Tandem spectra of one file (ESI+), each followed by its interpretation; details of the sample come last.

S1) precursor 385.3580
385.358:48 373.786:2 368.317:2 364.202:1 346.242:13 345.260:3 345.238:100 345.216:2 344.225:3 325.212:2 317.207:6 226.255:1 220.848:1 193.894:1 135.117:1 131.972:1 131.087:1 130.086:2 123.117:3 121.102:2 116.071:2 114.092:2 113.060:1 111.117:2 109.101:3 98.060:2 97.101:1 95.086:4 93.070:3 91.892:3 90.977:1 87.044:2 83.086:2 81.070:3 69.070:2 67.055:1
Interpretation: Unknown. tR 386 s.

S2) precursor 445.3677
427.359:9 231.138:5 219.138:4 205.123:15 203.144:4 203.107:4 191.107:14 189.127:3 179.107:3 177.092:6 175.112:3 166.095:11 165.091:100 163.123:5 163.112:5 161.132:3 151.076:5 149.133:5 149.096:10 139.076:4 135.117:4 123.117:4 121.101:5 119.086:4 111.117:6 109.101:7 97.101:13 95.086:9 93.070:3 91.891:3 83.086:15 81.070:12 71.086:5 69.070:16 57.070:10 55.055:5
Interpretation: Fragments: 165.091 C10H13O2+, 69.070 C5H9+. Composition C29H49O3+; not identified further. Likely class: Prenol lipids. tR 424 s.
Chance of each structure for C29H48O3 [M+H]+: Cc1c(C)c2c(c(C)c1O)CC(=O)C(C)(CCCC(C)CCCC(C)CCCC(C)C)O2 (0.09); Cc1c(C)c2c(c(C)c1O)CCC(C)(CCCC(C)CCCC(C)CCCC1(C)CO1)O2 (in silico) (0.07); Cc1c(C)c2c(c(C)c1O)CCC(C)(CCCC(C)CCCC(C)CCC1OC1(C)C)O2 (in silico) (0.03); none of these (0.81)

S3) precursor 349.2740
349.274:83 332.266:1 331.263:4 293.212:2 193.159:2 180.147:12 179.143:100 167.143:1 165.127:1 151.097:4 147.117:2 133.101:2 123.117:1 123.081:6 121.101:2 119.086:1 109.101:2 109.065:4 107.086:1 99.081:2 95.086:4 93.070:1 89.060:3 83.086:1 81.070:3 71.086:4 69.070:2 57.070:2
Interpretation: Peaks explained: 179.143 C12H19O+, 123.081 C8H11O+. Composition C22H37O3+; not identified further. tR 403 s.

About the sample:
Sample origin: Homo sapiens
Acquired on: Q Exactive
Study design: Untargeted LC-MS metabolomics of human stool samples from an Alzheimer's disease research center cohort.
Run details: material: stool
Data set: U19 Stanford ADRC Samples
